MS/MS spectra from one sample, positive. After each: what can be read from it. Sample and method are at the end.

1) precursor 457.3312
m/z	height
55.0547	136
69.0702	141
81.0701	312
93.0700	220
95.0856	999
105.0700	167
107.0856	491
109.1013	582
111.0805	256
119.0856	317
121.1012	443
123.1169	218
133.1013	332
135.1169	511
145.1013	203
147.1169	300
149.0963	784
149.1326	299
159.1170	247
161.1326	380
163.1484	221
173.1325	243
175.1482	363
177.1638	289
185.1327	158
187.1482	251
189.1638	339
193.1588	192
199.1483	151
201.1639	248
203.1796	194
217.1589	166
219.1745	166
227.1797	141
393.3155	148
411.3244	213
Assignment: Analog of Betulonic acid (C=C(C)C1CCC2(C(=O)O)CCC3(C)C(CCC4C5(C)CCC(=O)C(C)(C)C5CCC43C)C12); mass difference +1.9793, +O -CH2. 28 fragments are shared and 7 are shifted. Ion C29H45O4+, neutral C29H44O4. Treat the relationship as a lead only. RT = 5.1 min.
Peak assignments: m/z 411.3244 C28H43O2+; m/z 393.3155 C28H41O+; m/z 217.1589 C15H21O+; m/z 203.1796 C15H23+; m/z 201.1639 C15H21+; m/z 193.1588 C13H21O+; m/z 189.1638 C14H21+; m/z 187.1482 C14H19+; m/z 185.1327 C14H17+; m/z 177.1638 C13H21+; m/z 175.1482 C13H19+; m/z 173.1325 C13H17+; m/z 163.1484 C12H19+; m/z 161.1326 C12H17+; m/z 159.1170 C12H15+; m/z 149.1326 C11H17+; m/z 149.0963 C10H13O+; m/z 147.1169 C11H15+; m/z 145.1013 C11H13+; m/z 135.1169 C10H15+; m/z 133.1013 C10H13+; m/z 123.1169 C9H15+; m/z 121.1012 C9H13+; m/z 119.0856 C9H11+; m/z 111.0805 C7H11O+; m/z 109.1013 C8H13+; m/z 107.0856 C8H11+; m/z 105.0700 C8H9+; m/z 95.0856 C7H11+; m/z 93.0700 C7H9+; m/z 81.0701 C6H9+

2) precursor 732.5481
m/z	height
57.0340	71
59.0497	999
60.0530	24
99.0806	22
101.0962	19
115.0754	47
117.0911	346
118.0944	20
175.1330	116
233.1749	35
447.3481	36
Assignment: [M+NH4]+ of C36H74O13: PPG (12), CC(O)COC(C)COC(C)COC(C)COC(C)COC(C)COC(C)COC(C)COC(C)COC(C)COC(C)COC(C)CO. RT = 5.0 min.
Peak assignments: m/z 175.1330 C9H19O3+; m/z 117.0911 C6H13O2+; m/z 115.0754 C6H11O2+; m/z 59.0497 C3H7O+; m/z 57.0340 C3H5O+
Candidates for C36H74O13 [M+NH4]+, with the chance of each: PPG (12), CC(O)COC(C)COC(C)COC(C)COC(C)COC(C)COC(C)COC(C)COC(C)COC(C)COC(C)COC(C)CO, p=0.95; not listed, p=0.05

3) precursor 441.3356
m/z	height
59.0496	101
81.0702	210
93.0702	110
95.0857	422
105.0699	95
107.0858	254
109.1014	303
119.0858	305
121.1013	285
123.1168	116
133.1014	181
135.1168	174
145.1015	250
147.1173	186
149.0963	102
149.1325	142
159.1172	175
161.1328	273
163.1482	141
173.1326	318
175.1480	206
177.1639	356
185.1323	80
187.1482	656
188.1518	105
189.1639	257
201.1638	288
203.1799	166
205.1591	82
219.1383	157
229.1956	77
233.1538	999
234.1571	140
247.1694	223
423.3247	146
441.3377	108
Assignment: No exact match. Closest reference: Obeticholic acid, CCC1C(O)C2C3CCC(C(C)CCC(=O)O)C3(C)CCC2C2(C)CCC(O)CC12 ([M+H-2H2O]+ 385.3101), shifted by +56.0262 (+C3H4O). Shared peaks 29, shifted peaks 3. Ion formula C29H45O3+. The formula is firmer than the structure. RT = 5.0 min.
Peak assignments: m/z 441.3377 precursor; m/z 247.1694 C16H23O2+; m/z 233.1538 C15H21O2+; m/z 229.1956 C17H25+; m/z 219.1383 C14H19O2+; m/z 205.1591 C14H21O+; m/z 203.1799 C15H23+; m/z 201.1638 C15H21+; m/z 189.1639 C14H21+; m/z 187.1482 C14H19+; m/z 185.1323 C14H17+; m/z 177.1639 C13H21+; m/z 175.1480 C13H19+; m/z 173.1326 C13H17+; m/z 163.1482 C12H19+; m/z 161.1328 C12H17+; m/z 159.1172 C12H15+; m/z 149.1325 C11H17+; m/z 149.0963 C10H13O+; m/z 147.1173 C11H15+; m/z 145.1015 C11H13+; m/z 135.1168 C10H15+; m/z 133.1014 C10H13+; m/z 123.1168 C9H15+; m/z 121.1013 C9H13+; m/z 119.0858 C9H11+; m/z 109.1014 C8H13+; m/z 107.0858 C8H11+; m/z 105.0699 C8H9+; m/z 95.0857 C7H11+; m/z 93.0702 C7H9+; m/z 81.0702 C6H9+

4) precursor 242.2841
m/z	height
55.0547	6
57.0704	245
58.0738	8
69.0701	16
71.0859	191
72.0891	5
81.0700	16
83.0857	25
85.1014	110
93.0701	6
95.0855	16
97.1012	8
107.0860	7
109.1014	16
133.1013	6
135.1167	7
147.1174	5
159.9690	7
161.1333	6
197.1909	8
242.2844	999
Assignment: Ion formula C16H36N+; adduct and structure open. RT = 5.2 min.
Peak assignments: m/z 242.2844 precursor; m/z 85.1014 C6H13+; m/z 83.0857 C6H11+; m/z 71.0859 C5H11+; m/z 69.0701 C5H9+; m/z 57.0704 C4H9+

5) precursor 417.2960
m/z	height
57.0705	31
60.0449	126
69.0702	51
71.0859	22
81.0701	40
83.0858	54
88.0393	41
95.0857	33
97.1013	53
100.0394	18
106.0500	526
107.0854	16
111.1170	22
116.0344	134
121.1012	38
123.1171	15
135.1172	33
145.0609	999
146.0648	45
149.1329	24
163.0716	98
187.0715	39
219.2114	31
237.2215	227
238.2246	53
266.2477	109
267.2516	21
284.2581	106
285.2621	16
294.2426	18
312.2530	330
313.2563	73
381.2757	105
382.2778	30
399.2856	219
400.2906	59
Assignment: Likely formula C21H40N2O6 ([M+H]+, ion C21H41N2O6+). Class: Carboxylic acids and derivatives. RT = 5.1 min.
Peak assignments: m/z 399.2856 C21H39N2O5+; m/z 381.2757 C21H37N2O4+; m/z 312.2530 C18H34NO3+; m/z 284.2581 C17H34NO2+; m/z 266.2477 C17H32NO+; m/z 237.2215 C16H29O+; m/z 163.0716 C5H11N2O4+; m/z 145.0609 C5H9N2O3+; m/z 116.0344 C4H6NO3+; m/z 106.0500 C3H8NO3+; m/z 97.1013 C7H13+; m/z 88.0393 C3H6NO2+; m/z 83.0858 C6H11+; m/z 81.0701 C6H9+; m/z 69.0702 C5H9+; m/z 60.0449 C2H6NO+
Candidates for C21H40N2O6 [M+H]+, with the chance of each: CCCCCCCCCCCCCC(O)CC(=O)NCC(=O)NC(CO)C(=O)O (in silico), p=0.15; CC(C)CCCCCCCCCCC(O)CC(=O)NCC(=O)NC(CO)C(=O)O (in silico), p=0.06; not listed, p=0.79

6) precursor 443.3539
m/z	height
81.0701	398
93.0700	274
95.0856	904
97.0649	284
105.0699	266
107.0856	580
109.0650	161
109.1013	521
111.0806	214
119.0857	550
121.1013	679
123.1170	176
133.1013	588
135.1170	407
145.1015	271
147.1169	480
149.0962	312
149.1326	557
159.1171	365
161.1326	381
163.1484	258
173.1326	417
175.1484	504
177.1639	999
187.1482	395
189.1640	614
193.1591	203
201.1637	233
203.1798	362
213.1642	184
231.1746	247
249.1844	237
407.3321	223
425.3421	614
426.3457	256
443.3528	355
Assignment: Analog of Soyaspongenol C (CC1(C)C=CC2(C)CCC3(C)C(=CCC4C5(C)CCC(O)C(C)(CO)C5CCC43C)C2C1); mass difference +1.9793, +O -CH2. 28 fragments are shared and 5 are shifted. Likely C29H46O3, observed as [M+H]+. Treat the relationship as a lead only. RT = 4.9 min.
Peak assignments: m/z 443.3528 precursor; m/z 425.3421 C29H45O2+; m/z 249.1844 C16H25O2+; m/z 231.1746 C16H23O+; m/z 213.1642 C16H21+; m/z 203.1798 C15H23+; m/z 201.1637 C15H21+; m/z 193.1591 C13H21O+; m/z 189.1640 C14H21+; m/z 187.1482 C14H19+; m/z 177.1639 C13H21+; m/z 175.1484 C13H19+; m/z 173.1326 C13H17+; m/z 163.1484 C12H19+; m/z 161.1326 C12H17+; m/z 159.1171 C12H15+; m/z 149.1326 C11H17+; m/z 149.0962 C10H13O+; m/z 147.1169 C11H15+; m/z 145.1015 C11H13+; m/z 135.1170 C10H15+; m/z 133.1013 C10H13+; m/z 123.1170 C9H15+; m/z 121.1013 C9H13+; m/z 119.0857 C9H11+; m/z 111.0806 C7H11O+; m/z 109.1013 C8H13+; m/z 109.0650 C7H9O+; m/z 107.0856 C8H11+; m/z 105.0699 C8H9+; m/z 97.0649 C6H9O+; m/z 95.0856 C7H11+; m/z 93.0700 C7H9+; m/z 81.0701 C6H9+

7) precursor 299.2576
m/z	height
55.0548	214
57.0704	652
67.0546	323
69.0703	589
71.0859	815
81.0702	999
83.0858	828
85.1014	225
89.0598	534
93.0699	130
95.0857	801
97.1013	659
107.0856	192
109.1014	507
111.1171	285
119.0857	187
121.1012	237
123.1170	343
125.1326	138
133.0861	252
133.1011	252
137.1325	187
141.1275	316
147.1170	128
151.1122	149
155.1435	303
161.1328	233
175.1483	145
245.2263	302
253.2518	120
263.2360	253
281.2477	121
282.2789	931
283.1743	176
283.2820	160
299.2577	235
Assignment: Ion formula C18H35O3+; adduct and structure open. RT = 5.1 min.
Peak assignments: m/z 299.2577 precursor; m/z 281.2477 C18H33O2+; m/z 263.2360 C18H31O+; m/z 253.2518 C17H33O+; m/z 245.2263 C18H29+; m/z 161.1328 C12H17+; m/z 155.1435 C10H19O+; m/z 151.1122 C10H15O+; m/z 147.1170 C11H15+; m/z 141.1275 C9H17O+; m/z 137.1325 C10H17+; m/z 133.1011 C10H13+; m/z 125.1326 C9H17+; m/z 123.1170 C9H15+; m/z 121.1012 C9H13+; m/z 119.0857 C9H11+; m/z 111.1171 C8H15+; m/z 109.1014 C8H13+; m/z 107.0856 C8H11+; m/z 97.1013 C7H13+; m/z 95.0857 C7H11+; m/z 93.0699 C7H9+; m/z 85.1014 C6H13+; m/z 83.0858 C6H11+; m/z 81.0702 C6H9+; m/z 71.0859 C5H11+; m/z 69.0703 C5H9+; m/z 67.0546 C5H7+; m/z 57.0704 C4H9+; m/z 55.0548 C4H7+

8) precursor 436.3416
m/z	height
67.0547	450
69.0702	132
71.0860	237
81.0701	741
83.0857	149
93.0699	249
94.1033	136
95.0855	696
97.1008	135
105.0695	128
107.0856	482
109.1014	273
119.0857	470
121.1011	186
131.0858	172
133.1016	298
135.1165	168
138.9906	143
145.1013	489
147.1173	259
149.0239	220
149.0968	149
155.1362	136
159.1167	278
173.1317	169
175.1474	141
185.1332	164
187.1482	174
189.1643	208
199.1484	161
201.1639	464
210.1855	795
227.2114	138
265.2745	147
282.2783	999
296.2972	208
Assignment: Ion formula C26H46NO4+; adduct and structure open. RT = 5.0 min.
Peak assignments: m/z 282.2783 C18H36NO+; m/z 210.1855 C13H24NO+; m/z 201.1639 C15H21+; m/z 199.1484 C15H19+; m/z 189.1643 C14H21+; m/z 187.1482 C14H19+; m/z 185.1332 C14H17+; m/z 175.1474 C13H19+; m/z 173.1317 C13H17+; m/z 159.1167 C12H15+; m/z 149.0968 C10H13O+; m/z 149.0239 C8H5O3+; m/z 147.1173 C11H15+; m/z 145.1013 C11H13+; m/z 135.1165 C10H15+; m/z 133.1016 C10H13+; m/z 131.0858 C10H11+; m/z 121.1011 C9H13+; m/z 119.0857 C9H11+; m/z 109.1014 C8H13+; m/z 107.0856 C8H11+; m/z 105.0695 C8H9+; m/z 97.1008 C7H13+; m/z 95.0855 C7H11+; m/z 93.0699 C7H9+; m/z 83.0857 C6H11+; m/z 81.0701 C6H9+; m/z 71.0860 C5H11+; m/z 69.0702 C5H9+; m/z 67.0547 C5H7+

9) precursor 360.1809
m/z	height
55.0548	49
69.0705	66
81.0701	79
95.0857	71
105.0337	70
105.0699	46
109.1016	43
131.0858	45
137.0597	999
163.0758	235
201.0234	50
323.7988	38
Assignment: Ion formula C20H26NO5+; adduct and structure open. RT = 5.0 min.
Peak assignments: m/z 163.0758 C10H11O2+; m/z 137.0597 C8H9O2+; m/z 131.0858 C10H11+; m/z 109.1016 C8H13+; m/z 105.0699 C8H9+; m/z 105.0337 C7H5O+; m/z 95.0857 C7H11+; m/z 81.0701 C6H9+; m/z 69.0705 C5H9+; m/z 55.0548 C4H7+

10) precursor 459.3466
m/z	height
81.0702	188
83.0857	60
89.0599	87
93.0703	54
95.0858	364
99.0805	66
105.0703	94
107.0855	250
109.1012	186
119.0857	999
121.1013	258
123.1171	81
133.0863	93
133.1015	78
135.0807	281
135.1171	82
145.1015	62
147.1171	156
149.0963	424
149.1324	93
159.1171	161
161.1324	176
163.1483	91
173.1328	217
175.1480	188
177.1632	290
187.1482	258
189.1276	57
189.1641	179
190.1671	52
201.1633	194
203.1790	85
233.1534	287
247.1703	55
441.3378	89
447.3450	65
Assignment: Likely formula C29H46O4 ([M+H]+, ion C29H47O4+). RT = 5.0 min.
Peak assignments: m/z 441.3378 C29H45O3+; m/z 247.1703 C16H23O2+; m/z 233.1534 C15H21O2+; m/z 203.1790 C15H23+; m/z 201.1633 C15H21+; m/z 189.1641 C14H21+; m/z 189.1276 C13H17O+; m/z 187.1482 C14H19+; m/z 177.1632 C13H21+; m/z 175.1480 C13H19+; m/z 173.1328 C13H17+; m/z 163.1483 C12H19+; m/z 161.1324 C12H17+; m/z 159.1171 C12H15+; m/z 149.1324 C11H17+; m/z 149.0963 C10H13O+; m/z 147.1171 C11H15+; m/z 145.1015 C11H13+; m/z 135.1171 C10H15+; m/z 135.0807 C9H11O+; m/z 133.1015 C10H13+; m/z 123.1171 C9H15+; m/z 121.1013 C9H13+; m/z 119.0857 C9H11+; m/z 109.1012 C8H13+; m/z 107.0855 C8H11+; m/z 105.0703 C8H9+; m/z 99.0805 C6H11O+; m/z 95.0858 C7H11+; m/z 93.0703 C7H9+; m/z 83.0857 C6H11+; m/z 81.0702 C6H9+

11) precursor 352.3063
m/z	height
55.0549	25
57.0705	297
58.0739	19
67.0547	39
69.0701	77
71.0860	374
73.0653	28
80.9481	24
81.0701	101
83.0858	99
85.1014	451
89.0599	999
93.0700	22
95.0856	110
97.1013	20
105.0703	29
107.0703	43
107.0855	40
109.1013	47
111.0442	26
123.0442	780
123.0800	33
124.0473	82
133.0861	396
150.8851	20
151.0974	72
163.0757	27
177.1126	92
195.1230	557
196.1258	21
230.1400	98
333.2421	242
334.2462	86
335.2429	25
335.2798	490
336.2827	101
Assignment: Likely formula C18H38O5 ([M+NH4]+, ion C18H42NO5+). RT = 5.1 min.
Peak assignments: m/z 335.2798 C18H39O5+; m/z 195.1230 C8H19O5+; m/z 151.0974 C6H15O4+; m/z 109.1013 C8H13+; m/z 107.0703 C4H11O3+; m/z 95.0856 C7H11+; m/z 85.1014 C6H13+; m/z 83.0858 C6H11+; m/z 81.0701 C6H9+; m/z 71.0860 C5H11+; m/z 69.0701 C5H9+; m/z 57.0705 C4H9+
Candidates for C18H38O5 [M+NH4]+, with the chance of each: 2-[2-[2-(2-decoxyethoxy)ethoxy]ethoxy]ethanol, CCCCCCCCCCOCCOCCOCCOCCO, p=0.49; 2-[2-[2-[2-(8-methylnonoxy)ethoxy]ethoxy]ethoxy]ethanol, CC(C)CCCCCCCOCCOCCOCCOCCO, p=0.06; 2-[2-[2-[2-(3-methylnonoxy)ethoxy]ethoxy]ethoxy]ethanol, CCCCCCC(C)CCOCCOCCOCCOCCO, p=0.05; 2-[2-[2-[2-(7-methylnonoxy)ethoxy]ethoxy]ethoxy]ethanol, CCC(C)CCCCCCOCCOCCOCCOCCO, p=0.03; not listed, p=0.37

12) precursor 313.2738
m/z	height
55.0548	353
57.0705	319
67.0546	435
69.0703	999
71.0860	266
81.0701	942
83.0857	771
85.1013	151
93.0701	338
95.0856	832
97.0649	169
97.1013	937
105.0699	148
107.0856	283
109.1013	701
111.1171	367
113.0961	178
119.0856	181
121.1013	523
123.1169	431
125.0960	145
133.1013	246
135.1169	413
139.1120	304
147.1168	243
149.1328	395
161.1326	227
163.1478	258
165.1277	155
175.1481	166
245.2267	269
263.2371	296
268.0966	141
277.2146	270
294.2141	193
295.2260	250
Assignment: Ion formula C19H37O3+; adduct and structure open. RT = 5.1 min.
Peak assignments: m/z 263.2371 C18H31O+; m/z 245.2267 C18H29+; m/z 165.1277 C11H17O+; m/z 163.1478 C12H19+; m/z 161.1326 C12H17+; m/z 149.1328 C11H17+; m/z 147.1168 C11H15+; m/z 139.1120 C9H15O+; m/z 135.1169 C10H15+; m/z 133.1013 C10H13+; m/z 125.0960 C8H13O+; m/z 123.1169 C9H15+; m/z 121.1013 C9H13+; m/z 119.0856 C9H11+; m/z 113.0961 C7H13O+; m/z 111.1171 C8H15+; m/z 109.1013 C8H13+; m/z 107.0856 C8H11+; m/z 105.0699 C8H9+; m/z 97.1013 C7H13+; m/z 97.0649 C6H9O+; m/z 95.0856 C7H11+; m/z 93.0701 C7H9+; m/z 85.1013 C6H13+; m/z 83.0857 C6H11+; m/z 81.0701 C6H9+; m/z 71.0860 C5H11+; m/z 69.0703 C5H9+; m/z 67.0546 C5H7+; m/z 57.0705 C4H9+; m/z 55.0548 C4H7+

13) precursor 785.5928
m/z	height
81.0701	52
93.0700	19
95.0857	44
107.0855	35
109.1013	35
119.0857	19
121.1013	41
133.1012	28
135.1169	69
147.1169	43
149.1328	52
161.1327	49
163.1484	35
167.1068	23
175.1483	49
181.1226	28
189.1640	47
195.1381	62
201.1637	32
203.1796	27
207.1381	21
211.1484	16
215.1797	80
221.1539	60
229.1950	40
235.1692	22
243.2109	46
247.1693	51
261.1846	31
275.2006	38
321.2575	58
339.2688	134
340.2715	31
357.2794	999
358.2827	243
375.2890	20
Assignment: Ion formula C48H81O8+; adduct and structure open. RT = 5.0 min.
Peak assignments: m/z 357.2794 C24H37O2+; m/z 339.2688 C24H35O+; m/z 321.2575 C24H33+; m/z 247.1693 C16H23O2+; m/z 243.2109 C18H27+; m/z 229.1950 C17H25+; m/z 221.1539 C14H21O2+; m/z 215.1797 C16H23+; m/z 195.1381 C12H19O2+; m/z 189.1640 C14H21+; m/z 175.1483 C13H19+; m/z 161.1327 C12H17+; m/z 149.1328 C11H17+; m/z 147.1169 C11H15+; m/z 135.1169 C10H15+; m/z 121.1013 C9H13+; m/z 95.0857 C7H11+; m/z 81.0701 C6H9+
Candidates for C24H40O4 [2M+H]+, with the chance of each: Deoxycholic acid, CC(CCC(=O)O)C1CCC2C3CCC4CC(O)CCC4(C)C3CC(O)C12C, p=0.30; ChenoDeoxyCholic acid, CC(CCC(=O)O)C1CCC2C3C(O)CC4CC(O)CCC4(C)C3CCC12C, p=0.13; Hyodeoxycholic acid, CC(CCC(=O)O)C1CCC2C3CC(O)C4CC(O)CCC4(C)C3CCC12C, p=0.05; CC(CCC(=O)O)C1CCC2C3CCC4CC(O)CCC4(C)C3C(O)CC12C, p=0.04; 1beta,3alpha-Dihydroxy-5beta-cholan-24-oic Acid, CC(CCC(=O)O)C1CCC2C3CCC4CC(O)CC(O)C4(C)C3CCC12C, p=0.03; not listed, p=0.45

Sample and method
Organism: Mus musculus
Mass spectrometer: Q Exactive
Preparation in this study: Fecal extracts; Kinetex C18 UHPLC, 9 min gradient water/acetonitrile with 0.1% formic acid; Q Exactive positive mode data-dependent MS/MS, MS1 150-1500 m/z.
Method: C18 UHPLC, Q Exactive, positive mode
Strain: C57BL/6N
Material: feces
Study: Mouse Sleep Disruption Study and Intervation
Tags: Sleep Disruption
MassIVE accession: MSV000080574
